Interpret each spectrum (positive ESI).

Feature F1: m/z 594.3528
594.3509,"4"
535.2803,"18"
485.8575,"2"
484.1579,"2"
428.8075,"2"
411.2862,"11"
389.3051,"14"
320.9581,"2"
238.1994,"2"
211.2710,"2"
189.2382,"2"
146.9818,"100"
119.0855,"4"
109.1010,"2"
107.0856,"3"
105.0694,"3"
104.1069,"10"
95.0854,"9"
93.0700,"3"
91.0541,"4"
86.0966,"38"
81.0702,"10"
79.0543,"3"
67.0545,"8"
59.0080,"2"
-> [M+Na]+ of LPC 22:4, C30H54NO7P. Confidence 0.93. tR 6.4 min.
Fragment ions: 594.3509: C30H54NNaO7P+ precursor; 535.2803: C27H45NaO7P+ loss of C3H9N; 389.3051: C25H41O3+; 146.9818: C2H5NaO4P+; 104.1069: C5H14NO+; 95.0854: C7H11+; 91.0541: C7H7+; 86.0966: C5H12N+; 81.0702: C6H9+; 67.0545: C5H7+

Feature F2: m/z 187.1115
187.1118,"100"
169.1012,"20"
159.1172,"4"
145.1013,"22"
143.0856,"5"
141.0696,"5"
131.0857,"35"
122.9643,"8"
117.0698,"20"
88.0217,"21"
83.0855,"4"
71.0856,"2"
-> Composition C13H15O+; not identified further. Confidence 0.99. tR 6.6 min.
Fragment ions: 187.1118: C13H15O+ precursor; 169.1012: C13H13+ loss of H2O; 159.1172: C12H15+ loss of CO; 145.1013: C11H13+ loss of C2H2O; 143.0856: C11H11+ loss of C2H4O; 141.0696: C11H9+ loss of C2H6O; 131.0857: C10H11+ loss of C3H4O; 117.0698: C9H9+ loss of C4H6O; 83.0855: C6H11+; 71.0856: C5H11+

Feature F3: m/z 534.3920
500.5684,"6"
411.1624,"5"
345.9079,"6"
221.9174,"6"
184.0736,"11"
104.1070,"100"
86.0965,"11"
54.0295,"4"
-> Composition C28H57NO6P+; not identified further. Class: Glycerophospholipids. Confidence 0.99. tR 6.7 min.
Fragment ions: 184.0736: C5H15NO4P+; 104.1070: C5H14NO+; 86.0965: C5H12N+

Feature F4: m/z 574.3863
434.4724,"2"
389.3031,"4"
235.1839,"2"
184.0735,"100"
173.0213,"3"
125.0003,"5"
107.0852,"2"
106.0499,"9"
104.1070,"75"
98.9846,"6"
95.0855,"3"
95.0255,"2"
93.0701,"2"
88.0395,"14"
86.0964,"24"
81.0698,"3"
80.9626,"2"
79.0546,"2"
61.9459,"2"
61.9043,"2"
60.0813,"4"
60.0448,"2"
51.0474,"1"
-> LPC 22:3, C30H56NO7P, [M+H]+; lysophosphatidylcholine by its class-specific fragments. tR 6.8 min.
Fragment ions: 184.0735: C5H15NO4P+; 125.0003: C2H6O4P+; 106.0499: C3H8NO3+; 104.1070: C5H14NO+; 98.9846: H4O4P+; 88.0395: C3H6NO2+; 86.0964: C5H12N+

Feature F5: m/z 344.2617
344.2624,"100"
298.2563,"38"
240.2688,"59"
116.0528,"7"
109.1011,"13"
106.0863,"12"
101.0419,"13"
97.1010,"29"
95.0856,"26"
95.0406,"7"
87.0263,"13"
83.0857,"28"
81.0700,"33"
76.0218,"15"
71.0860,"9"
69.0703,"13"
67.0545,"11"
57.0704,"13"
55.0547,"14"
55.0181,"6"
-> C19H38NO2S+; most likely C19H37NO2S as [M+H]+. No structure assigned. Class: Carboxylic acids and derivatives. Confidence 0.88. tR 7.1 min.
Chance of each structure for C19H37NO2S [M+H]+: CCCCCCCCCCCCCCCC1NC(C(=O)O)CS1 (in silico), p=0.21; other, p=0.79
Fragment ions: 344.2624: C19H38NO2S+ precursor; 298.2563: C18H36NS+ loss of CH2O2; 240.2688: C16H34N+; 116.0528: C5H10NS+; 109.1011: C8H13+; 106.0863: C4H12NO2+; 101.0419: C5H9S+; 97.1010: C7H13+; 95.0856: C7H11+; 87.0263: C4H7S+; 83.0857: C6H11+; 81.0700: C6H9+; 76.0218: C2H6NS+; 71.0860: C5H11+; 69.0703: C5H9+; 67.0545: C5H7+; 57.0704: C4H9+; 55.0547: C4H7+; 55.0181: C3H3O+

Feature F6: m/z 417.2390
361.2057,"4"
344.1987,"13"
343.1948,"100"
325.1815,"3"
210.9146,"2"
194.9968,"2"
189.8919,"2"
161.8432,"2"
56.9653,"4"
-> Unassigned. tR 7.4 min.

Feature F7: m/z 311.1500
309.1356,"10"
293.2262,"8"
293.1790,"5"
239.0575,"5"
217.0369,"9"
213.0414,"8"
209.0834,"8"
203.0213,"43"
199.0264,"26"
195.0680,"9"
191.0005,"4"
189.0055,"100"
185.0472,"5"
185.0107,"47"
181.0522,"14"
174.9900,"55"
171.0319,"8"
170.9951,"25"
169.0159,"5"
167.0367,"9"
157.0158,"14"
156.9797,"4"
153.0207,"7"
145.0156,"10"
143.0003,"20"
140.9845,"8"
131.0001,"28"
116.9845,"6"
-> Unknown. tR 7.7 min.

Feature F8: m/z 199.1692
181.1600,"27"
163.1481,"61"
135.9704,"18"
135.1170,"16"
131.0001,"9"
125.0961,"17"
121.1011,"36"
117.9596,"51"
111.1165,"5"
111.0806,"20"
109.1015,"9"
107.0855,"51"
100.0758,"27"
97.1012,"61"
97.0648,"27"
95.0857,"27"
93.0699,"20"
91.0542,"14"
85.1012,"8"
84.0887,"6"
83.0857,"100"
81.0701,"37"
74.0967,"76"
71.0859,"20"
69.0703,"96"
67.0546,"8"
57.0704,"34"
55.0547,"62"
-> Composition C12H23O2+; not identified further. Confidence 1.00. tR 8.3 min.
Chance of each structure: 5-Dodecanolide, CCCCCCCC1CCCC(=O)O1 as [M+H]+, p=0.30; 3-hydroxylauric acid, CCCCCCCCCC(O)CC(=O)O as [M+H-H2O]+, p=0.03; other, p=0.67
Fragment ions: 163.1481: C12H19+ loss of 2 H2O; 135.1170: C10H15+ loss of C2H8O2; 125.0961: C8H13O+ loss of C4H10O; 121.1011: C9H13+ loss of C3H10O2; 111.1165: C8H15+ loss of C4H8O2; 111.0806: C7H11O+ loss of C5H12O; 109.1015: C8H13+ loss of C4H10O2; 107.0855: C8H11+ loss of C4H12O2; 97.1012: C7H13+; 97.0648: C6H9O+; 95.0857: C7H11+; 93.0699: C7H9+; 91.0542: C7H7+; 85.1012: C6H13+; 83.0857: C6H11+; 81.0701: C6H9+; 71.0859: C5H11+; 69.0703: C5H9+; 67.0546: C5H7+; 57.0704: C4H9+; 55.0547: C4H7+

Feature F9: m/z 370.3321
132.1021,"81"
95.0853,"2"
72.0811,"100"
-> Composition C22H44NO3+; not identified further. Confidence 0.99. tR 8.6 min.
Fragment ions: 132.1021: C6H14NO2+; 72.0811: C4H10N+

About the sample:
Organism: Mus musculus
Instrument: Q Exactive
Preparation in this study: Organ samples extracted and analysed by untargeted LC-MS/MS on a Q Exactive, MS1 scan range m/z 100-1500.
Sample metadata: sex: female; material: spleen
Title: ABX 3D Mouse Plates 22-28
Keywords: 3DMouse
Repository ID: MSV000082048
